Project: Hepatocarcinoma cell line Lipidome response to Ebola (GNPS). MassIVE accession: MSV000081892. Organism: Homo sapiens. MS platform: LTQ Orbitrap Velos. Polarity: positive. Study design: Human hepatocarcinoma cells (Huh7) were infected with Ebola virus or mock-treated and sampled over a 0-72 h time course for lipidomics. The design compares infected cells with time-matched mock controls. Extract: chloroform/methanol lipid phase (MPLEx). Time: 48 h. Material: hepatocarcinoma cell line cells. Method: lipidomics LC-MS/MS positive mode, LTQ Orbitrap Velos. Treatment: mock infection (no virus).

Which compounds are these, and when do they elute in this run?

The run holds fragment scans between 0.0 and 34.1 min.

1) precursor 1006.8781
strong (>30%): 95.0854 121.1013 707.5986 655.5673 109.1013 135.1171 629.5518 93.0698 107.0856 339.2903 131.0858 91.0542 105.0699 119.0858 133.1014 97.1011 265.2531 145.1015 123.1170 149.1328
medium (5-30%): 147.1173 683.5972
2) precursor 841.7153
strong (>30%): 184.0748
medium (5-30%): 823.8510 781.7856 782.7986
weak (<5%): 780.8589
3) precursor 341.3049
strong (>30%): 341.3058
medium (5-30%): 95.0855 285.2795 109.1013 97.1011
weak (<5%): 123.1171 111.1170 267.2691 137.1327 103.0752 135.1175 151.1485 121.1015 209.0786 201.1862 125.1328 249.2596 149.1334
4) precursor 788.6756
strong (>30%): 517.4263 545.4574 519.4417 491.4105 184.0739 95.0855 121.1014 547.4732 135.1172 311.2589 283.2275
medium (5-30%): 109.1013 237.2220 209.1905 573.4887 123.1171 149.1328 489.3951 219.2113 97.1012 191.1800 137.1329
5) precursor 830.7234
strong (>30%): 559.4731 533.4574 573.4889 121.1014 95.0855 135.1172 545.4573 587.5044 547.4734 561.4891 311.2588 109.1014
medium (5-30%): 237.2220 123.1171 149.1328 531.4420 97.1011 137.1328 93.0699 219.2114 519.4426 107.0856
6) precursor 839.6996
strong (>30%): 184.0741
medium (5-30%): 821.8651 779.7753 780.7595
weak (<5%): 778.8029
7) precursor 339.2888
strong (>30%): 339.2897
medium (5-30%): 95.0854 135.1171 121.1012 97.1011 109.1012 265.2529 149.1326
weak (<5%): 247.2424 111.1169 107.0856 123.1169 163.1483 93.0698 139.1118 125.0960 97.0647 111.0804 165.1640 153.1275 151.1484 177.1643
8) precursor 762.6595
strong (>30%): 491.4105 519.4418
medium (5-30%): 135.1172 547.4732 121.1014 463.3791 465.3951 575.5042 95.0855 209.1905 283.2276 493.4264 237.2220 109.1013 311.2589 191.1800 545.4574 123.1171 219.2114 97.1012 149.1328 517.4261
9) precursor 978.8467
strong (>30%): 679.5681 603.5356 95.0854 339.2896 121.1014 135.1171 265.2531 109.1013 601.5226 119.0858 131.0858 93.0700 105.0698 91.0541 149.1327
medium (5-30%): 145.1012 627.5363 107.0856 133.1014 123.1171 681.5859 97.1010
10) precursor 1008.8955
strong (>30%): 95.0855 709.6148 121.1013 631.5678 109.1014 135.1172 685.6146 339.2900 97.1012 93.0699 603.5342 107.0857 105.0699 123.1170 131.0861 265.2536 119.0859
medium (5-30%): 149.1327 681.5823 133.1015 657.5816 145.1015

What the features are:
1 (1006.8781): Level 3: TG 62:7 | C65H112O6 | [M+NH4]+. Retention 28.68 min.
Peak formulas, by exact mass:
  91.0542 = C7H7+
  93.0698 = C7H9+
  95.0854 = C7H11+
  97.1011 = C7H13+
  105.0699 = C8H9+
  107.0856 = C8H11+
  109.1013 = C8H13+
  119.0858 = C9H11+
  121.1013 = C9H13+
  123.1170 = C9H15+
  131.0858 = C10H11+
  133.1014 = C10H13+
  135.1171 = C10H15+
  145.1015 = C11H13+
  147.1173 = C11H15+
  149.1328 = C11H17+
  265.2531 = C18H33O+
  339.2903 = C21H39O3+
  629.5518 = C41H73O4+
  655.5673 = C43H75O4+
  683.5972 = C45H79O4+
  707.5986 = C47H79O4+
2 (841.7153): Level 3: SM 44:2;O2 | C49H97N2O6P | [M+H]+. Only the total of carbons and double bonds is known. Retention 24.40 min.
3 (341.3049): The ion is C21H41O3+. Retention 24.46 min.
Peak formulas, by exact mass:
  95.0855 = C7H11+
  97.1011 = C7H13+
  103.0752 = C5H11O2+
  109.1013 = C8H13+
  111.1170 = C8H15+
  121.1015 = C9H13+
  123.1171 = C9H15+
  125.1328 = C9H17+
  135.1175 = C10H15+
  137.1327 = C10H17+
  149.1334 = C11H17+
  151.1485 = C11H19+
  201.1862 = C12H25O2+
  267.2691 = C18H35O+
  285.2795 = C18H37O2+
  341.3058 = precursor
4 (788.6756): Level 3: TG 46:4 | C49H86O6 | [M+NH4]+. Only the total of carbons and double bonds is known. Retention 25.77 min.
Peak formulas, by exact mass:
  95.0855 = C7H11+
  97.1012 = C7H13+
  109.1013 = C8H13+
  121.1014 = C9H13+
  123.1171 = C9H15+
  135.1172 = C10H15+
  137.1329 = C10H17+
  149.1328 = C11H17+
  191.1800 = C14H23+
  209.1905 = C14H25O+
  219.2113 = C16H27+
  237.2220 = C16H29O+
  283.2275 = C17H31O3+
  311.2589 = C19H35O3+
  489.3951 = C31H53O4+
  491.4105 = C31H55O4+
  517.4263 = C33H57O4+
  519.4417 = C33H59O4+
  545.4574 = C35H61O4+
  547.4732 = C35H63O4+
  573.4887 = C37H65O4+
5 (830.7234): Level 3: TG 49:4 | C52H92O6 | [M+NH4]+. Sum composition; the individual chains are not resolved. Retention 26.63 min.
Peak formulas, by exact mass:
  93.0699 = C7H9+
  95.0855 = C7H11+
  97.1011 = C7H13+
  107.0856 = C8H11+
  109.1014 = C8H13+
  121.1014 = C9H13+
  123.1171 = C9H15+
  135.1172 = C10H15+
  137.1328 = C10H17+
  149.1328 = C11H17+
  219.2114 = C16H27+
  237.2220 = C16H29O+
  311.2588 = C19H35O3+
  519.4426 = C33H59O4+
  531.4420 = C34H59O4+
  533.4574 = C34H61O4+
  545.4573 = C35H61O4+
  547.4734 = C35H63O4+
  559.4731 = C36H63O4+
  561.4891 = C36H65O4+
  573.4889 = C37H65O4+
  587.5044 = C38H67O4+
6 (839.6996): Fragments are those of a sphingomyelin. Mass fits SM 44:3;O2, C49H95N2O6P, as [M+H]+. Only the total of carbons and double bonds is known. Retention 23.49 min.
Peak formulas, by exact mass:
  184.0741 = C5H15NO4P+
7 (339.2888): The ion is C21H39O3+. Retention 23.41 min.
Peak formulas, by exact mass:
  93.0698 = C7H9+
  95.0854 = C7H11+
  97.0647 = C6H9O+
  97.1011 = C7H13+
  107.0856 = C8H11+
  109.1012 = C8H13+
  111.0804 = C7H11O+
  111.1169 = C8H15+
  121.1012 = C9H13+
  123.1169 = C9H15+
  125.0960 = C8H13O+
  135.1171 = C10H15+
  139.1118 = C9H15O+
  149.1326 = C11H17+
  151.1484 = C11H19+
  153.1275 = C10H17O+
  163.1483 = C12H19+
  165.1640 = C12H21+
  177.1643 = C13H21+
  247.2424 = C18H31+
  265.2529 = C18H33O+
  339.2897 = precursor
8 (762.6595): Level 3: TG 44:3 | C47H84O6 | [M+NH4]+. Sum composition; the individual chains are not resolved. Retention 25.59 min.
Peak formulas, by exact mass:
  95.0855 = C7H11+
  97.1012 = C7H13+
  109.1013 = C8H13+
  121.1014 = C9H13+
  123.1171 = C9H15+
  135.1172 = C10H15+
  149.1328 = C11H17+
  191.1800 = C14H23+
  209.1905 = C14H25O+
  219.2114 = C16H27+
  237.2220 = C16H29O+
  283.2276 = C17H31O3+
  311.2589 = C19H35O3+
  463.3791 = C29H51O4+
  465.3951 = C29H53O4+
  491.4105 = C31H55O4+
  493.4264 = C31H57O4+
  517.4261 = C33H57O4+
  519.4418 = C33H59O4+
  545.4574 = C35H61O4+
  547.4732 = C35H63O4+
  575.5042 = C37H67O4+
9 (978.8467): The ion is C63H112NO6+. Likely class: Glycerolipids. Retention 28.10 min.
Peak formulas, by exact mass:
  91.0541 = C7H7+
  93.0700 = C7H9+
  95.0854 = C7H11+
  97.1010 = C7H13+
  105.0698 = C8H9+
  107.0856 = C8H11+
  109.1013 = C8H13+
  119.0858 = C9H11+
  121.1014 = C9H13+
  123.1171 = C9H15+
  131.0858 = C10H11+
  133.1014 = C10H13+
  135.1171 = C10H15+
  145.1012 = C11H13+
  149.1327 = C11H17+
  265.2531 = C18H33O+
  339.2896 = C21H39O3+
  603.5356 = C39H71O4+
  627.5363 = C41H71O4+
  679.5681 = C45H75O4+
10 (1008.8955): The ion is C65H118NO6+. Retention 29.20 min.
Peak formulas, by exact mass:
  93.0699 = C7H9+
  95.0855 = C7H11+
  97.1012 = C7H13+
  105.0699 = C8H9+
  107.0857 = C8H11+
  109.1014 = C8H13+
  119.0859 = C9H11+
  121.1013 = C9H13+
  123.1170 = C9H15+
  131.0861 = C10H11+
  133.1015 = C10H13+
  135.1172 = C10H15+
  145.1015 = C11H13+
  149.1327 = C11H17+
  265.2536 = C18H33O+
  339.2900 = C21H39O3+
  603.5342 = C39H71O4+
  631.5678 = C41H75O4+
  657.5816 = C43H77O4+
  681.5823 = C45H77O4+
  685.6146 = C45H81O4+
  709.6148 = C47H81O4+
